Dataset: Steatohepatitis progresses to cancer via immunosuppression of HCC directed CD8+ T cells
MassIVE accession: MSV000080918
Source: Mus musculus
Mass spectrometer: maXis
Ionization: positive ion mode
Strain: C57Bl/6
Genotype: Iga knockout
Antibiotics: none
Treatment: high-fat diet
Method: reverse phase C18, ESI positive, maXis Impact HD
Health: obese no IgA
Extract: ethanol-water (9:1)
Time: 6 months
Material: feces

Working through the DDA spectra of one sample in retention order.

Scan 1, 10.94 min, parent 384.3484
384.3453 92 C23H46NO3+ precursor
382.2588 19
338.3423 32 C22H44NO+ (CH2O2 lost)
293.2961 13
272.1010 10
271.2045 10
216.0461 9
190.9669 11
169.0826 10
163.1329 10 C8H19O3+
139.1483 10 C10H19+
121.0935 10
120.0949 9
118.0864 100 C5H12NO2+
Composition C23H46NO3+; not identified further. Confidence 0.98.
Ranked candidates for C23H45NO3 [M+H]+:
- 2-(octadecanoylamino)pentanoic acid, CCCCCCCCCCCCCCCCCC(=O)NC(CCC)C(=O)O (0.14)
- other (0.86)

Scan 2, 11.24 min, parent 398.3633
398.3634 53 C24H48NO3+ precursor
381.3595 2
380.3515 4
352.3545 7
161.1283 2
134.1107 2
133.1044 3
132.1016 100 C6H14NO2+
127.1470 1
89.9218 1
87.0967 2
86.0953 42
85.0994 2
81.0661 1
Level 2: C24H47NO3 | [M+H]+ | CCCCCCCCCCCCCCCCCC(=O)NC(CC(C)C)C(=O)O Chain isomers are possible.

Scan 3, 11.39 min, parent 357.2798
357.2800 100 C24H37O2+ precursor
339.3296 14
311.2384 18 C22H31O+ (C2H6O lost)
293.2282 7
201.1650 11
175.1505 7
173.1319 10 C13H17+ (C11H20O2 lost)
163.1466 8
159.1186 7
147.1176 11 C11H15+
135.0838 8
133.1013 8 C10H13+
131.0855 11 C10H11+
119.0855 7 C9H11+
Composition C24H37O2+; not identified further. Confidence 0.98.

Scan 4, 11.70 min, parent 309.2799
309.2792 100 C20H37O2+ precursor
264.2413 23
263.2376 95 C18H31O+ (C2H6O lost)
245.2269 53 C18H29+ (C2H8O2 lost)
185.1540 25 C11H21O2+ (C9H16 lost)
165.1630 29 C12H21+ (C8H16O2 lost)
149.1330 22 C11H17+ (C9H20O2 lost)
147.1154 22
135.1156 32
123.1162 49 C9H15+ (C11H22O2 lost)
97.1013 26 C7H13+
97.0656 21 C6H9O+
95.0847 28 C7H11+
81.0696 41 C6H9+
Composition C20H37O2+; not identified further. Possibly formed in the source. Confidence 1.00.

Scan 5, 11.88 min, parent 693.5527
693.5587 43 C37H78N2O7P+ precursor
691.5049 3
690.5285 6
554.5427 4
553.5386 34
552.5349 100 C35H70NO3+ (C2H8NO4P lost)
552.4224 3
550.5408 3
534.5286 5
326.3096 9
308.2911 7
307.2659 3
266.2843 5 C18H36N+
184.0727 7 C5H15NO4P+
Composition C37H78N2O7P+; not identified further. Likely class: Organic phosphoric acids and derivatives. Confidence 0.92.

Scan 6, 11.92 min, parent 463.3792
463.3783 100 C29H51O4+ precursor
446.3685 3
445.3690 17 C29H49O3+ (H2O lost)
417.3718 5 C28H49O2+ (CH2O2 lost)
373.3120 2 C25H41O2+ (C4H10O2 lost)
347.3318 6 C24H43O+ (C5H8O3 lost)
319.2992 4 C22H39O+ (C7H12O3 lost)
177.0911 3 C11H13O2+
140.0764 3
139.0759 30 C8H11O2+
127.0755 10 C7H11O2+
125.0588 4 C7H9O2+
123.0802 2 C8H11O+
85.0994 3
Composition C29H51O4+; not identified further. Confidence 0.99.

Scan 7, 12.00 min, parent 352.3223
350.3211 16
336.2887 31 C21H38NO2+ (CH4 lost)
335.2950 100 C22H39O2+ (NH3 lost)
332.3156 23
306.2163 15
271.2473 13
254.2336 14
227.2047 12
137.1349 17
135.1195 21
131.0831 14
111.1154 13
95.0850 24 C7H11+
81.0690 16 C6H9+
Composition C22H42NO2+; not identified further. Confidence 0.98.

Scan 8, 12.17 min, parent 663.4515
663.4554 100 C42H64O4P+ precursor
661.4995 30
660.4880 14
627.5375 18
608.3977 26 C38H57O4P+•
607.3900 76 C38H56O4P+ (C4H8 lost)
552.3323 34
551.3282 77 C34H48O4P+ (C8H16 lost)
521.4544 16
496.2712 42
495.2653 90 C30H40O4P+ (C12H24 lost)
439.2073 63
383.1414 42 C22H24O4P+
327.0786 33
[M+H]+ of C42H63O4P. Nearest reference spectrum Tris(2,4-di-tert-butylphenyl)phosphate, CC(C)(C)c1ccc(OP(=O)(Oc2ccc(C(C)(C)C)cc2C(C)(C)C)Oc2ccc(C(C)(C)C)cc2C(C)(C)C)c(C(C)(C)C)c1; the fit is partial, so an isomer is as likely. (Organic phosphoric acids and derivatives)

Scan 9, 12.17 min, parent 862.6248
862.6220 8 C46H88NO13+ precursor
845.6174 10
844.6095 14
539.5186 5
538.5184 21 C34H68NO3+
521.5162 16
520.5106 41 C34H66NO2+
502.5076 8
490.4969 5 C33H64NO+
282.2807 15
265.2735 17
264.2695 100 C18H34N+
252.2681 9 C17H34N+
247.2372 4
Level 3: C46H87NO13 | [M+H]+ | Hex2Cer 18:1;O2/16:0 or isomer.

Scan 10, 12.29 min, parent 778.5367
778.5336 32 C44H77NO8P+ precursor
776.5452 3
520.5182 2
502.5014 2
480.2671 2
339.2878 2
284.2917 2
237.2141 2
225.1279 1
185.0726 5
184.0733 100 C5H15NO4P+
167.0307 2
124.9980 5
87.0986 2
Fragments are those of a phosphatidylcholine. Mass fits PC 36:6, C44H76NO8P, as [M+H]+. Sum composition; the individual chains are not resolved.

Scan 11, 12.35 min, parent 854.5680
854.5740 49 C50H81NO8P+ precursor
851.0224 2
635.4151 2
575.3004 2
544.1099 2
337.1822 1
326.2996 2
309.2032 2
186.0763 2
185.0753 5
184.0733 100 C5H15NO4P+
167.9692 2
124.9996 3
119.0844 2
phosphatidylcholine; PC 42:10; C50H80NO8P; [M+H]+.

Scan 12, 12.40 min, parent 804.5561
804.5547 48 C46H79NO8P+ precursor
802.6638 2
800.5669 2
784.6002 2
716.9952 2
546.2468 2
421.3479 1
185.0754 6
184.0737 100 C5H15NO4P+
184.0030 2
166.0631 2
132.0922 3
124.9997 6 C2H6O4P+
86.0963 2
[M+H]+ of PC 38:7, C46H78NO8P (rule-based lipid annotation).

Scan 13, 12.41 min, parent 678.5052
678.5063 48 C36H73NO8P+ precursor
676.4845 1
676.4134 2
539.5327 1
535.4625 2
450.3090 1
357.2785 2
201.1472 1
186.0818 2
185.0776 6
184.0733 100 C5H15NO4P+
133.1041 1
124.9992 4
86.0909 2
Level 3: PC 28:0 | C36H72NO8P | [M+H]+. Sum composition; the individual chains are not resolved.

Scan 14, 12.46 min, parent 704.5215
704.5247 31 C38H75NO8P+ precursor
702.5325 4
701.5395 8
609.5050 1
567.5568 2
566.5474 6 C36H72NO3+ (C2H3O5P lost)
340.3298 3
313.2792 2
186.0823 1
185.0762 6
184.0739 100 C5H15NO4P+
166.0918 1
159.1169 1
124.9995 6 C2H6O4P+
Lipid: PC 30:1 (C38H74NO8P, [M+H]+). Only the total of carbons and double bonds is known.

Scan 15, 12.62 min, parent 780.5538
780.5518 37 C44H79NO8P+ precursor
778.6060 2
778.5452 1
777.5065 1
597.4872 1
185.0768 10
184.0736 100 C5H15NO4P+
124.9995 5 C2H6O4P+
86.0945 1
PC 36:5, C44H78NO8P, [M+H]+; phosphatidylcholine by its class-specific fragments.

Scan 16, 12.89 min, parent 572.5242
572.5262 100 C34H70NO5+ precursor
570.4276 9
569.4222 10
555.5203 13
554.5120 38 C34H68NO4+ (H2O lost)
537.5042 7
536.5056 11 C34H66NO3+ (2 H2O lost)
300.2900 21 C18H38NO2+
283.2822 5
282.2800 48 C18H36NO+
265.2556 8
264.2669 13 C18H34N+
252.2709 5
250.2472 5
C34H70NO5+; most likely C34H69NO5 as [M+H]+. No structure assigned. Confidence 0.95.

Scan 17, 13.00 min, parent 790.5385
790.5421 72 C45H77NO8P+ precursor
787.5065 9
786.5049 11
725.5547 8
651.5266 15
650.5244 51 C39H73NO4P+ (C6H4O4 lost)
649.5195 100 C43H69O4+ (C2H8NO4P lost)
623.4919 7
385.2708 7 C18H42O6P+
339.2961 14
265.2585 8
216.0628 9 C5H15NO6P+
184.0733 14 C5H15NO4P+
135.1173 7 C10H15+
Composition C45H77NO8P+; not identified further. Likely class: Glycerophospholipids. Confidence 0.99.

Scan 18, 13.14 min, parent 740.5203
740.5286 44 C41H75NO8P+ precursor
738.5538 10
737.5435 19
726.5969 5
601.5117 10
600.5114 39 C35H71NO4P+ (C6H4O4 lost)
599.5034 100 C39H67O4+ (C2H8NO4P lost)
346.2575 6 C18H36NO5+
330.2809 10
313.2766 27 C22H35N+•
257.1642 5
251.2048 6
123.0420 5
79.0525 7
PE 36:4, C41H74NO8P, [M+H]+; phosphatidylethanolamine by its class-specific fragments.

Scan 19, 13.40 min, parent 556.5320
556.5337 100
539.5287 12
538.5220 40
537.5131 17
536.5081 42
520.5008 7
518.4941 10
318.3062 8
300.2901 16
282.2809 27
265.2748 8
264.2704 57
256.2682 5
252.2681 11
No confident match or formula.

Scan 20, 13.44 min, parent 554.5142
539.5213 6
538.5259 10
537.5095 8
536.5035 59 C34H66NO3+ (H2O lost)
519.4973 4
518.4932 12 C34H64NO2+ (2 H2O lost)
506.4946 6 C33H64NO2+ (CH4O2 lost)
312.2525 5 C18H34NO3+
300.2923 6
282.2785 18 C18H36NO+
265.2732 19
264.2699 100 C18H34N+
253.2730 3
252.2682 21 C17H34N+
C34H68NO4+; most likely C34H67NO4 as [M+H]+. No structure assigned. Likely class: Organooxygen compounds. Confidence 0.97.

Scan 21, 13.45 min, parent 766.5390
766.5331 49 C43H77NO8P+ precursor
764.5129 8
763.5054 13
727.4722 25
629.4938 8
627.5293 8
626.5217 37
625.5187 100 C41H69O4+ (C2H8NO4P lost)
340.3036 10
339.2921 43 C24H37N+•
330.2856 10
279.2724 8
184.0746 14 C12H10NO+
164.0085 13
Composition C43H77NO8P+; not identified further. Likely class: Glycerophospholipids. Confidence 0.99.

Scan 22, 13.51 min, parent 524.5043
521.4897 5
508.5058 7
507.4969 22
506.4940 100 C33H64NO2+ (H2O lost)
488.4769 8
476.4889 4
282.2798 5 C18H36NO+
268.2648 14 C17H34NO+
265.2706 9
264.2684 36 C18H34N+
252.2717 5
251.2555 10
250.2551 80
238.2527 5 C16H32N+
Head-group and chain ions give ceramide: Cer 18:1;O2/15:0, C33H65NO3, [M+H]+.

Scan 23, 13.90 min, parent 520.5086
520.5099 79 C34H66NO2+ precursor
517.3333 2
503.5004 2
502.5021 14
283.2818 5
282.2799 12 C18H36NO+
265.2714 19
264.2694 100 C18H34N+
256.2703 3
252.2706 17
245.2257 2
221.2273 2
200.2173 3
99.0798 2
Composition C34H66NO2+; not identified further. Confidence 1.00.

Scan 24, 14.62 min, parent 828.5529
828.5533 100 C46H80NNaO8P+ precursor
771.4811 5
770.4839 18 C43H72NaO8P+•
769.4777 36 C43H71NaO8P+ (C3H9N lost)
647.4928 3
646.4924 17
645.4902 40 C43H65O4+ (C3H15NNaO4P lost)
624.5051 3 C35H72NNaO4P+
623.5090 9
513.2466 4
184.0729 10
146.9820 19 C2H5NaO4P+
131.0859 2 C10H11+
86.0945 5
Composition C46H80NNaO8P+; not identified further. Likely class: Glycerophospholipids. Confidence 0.98.
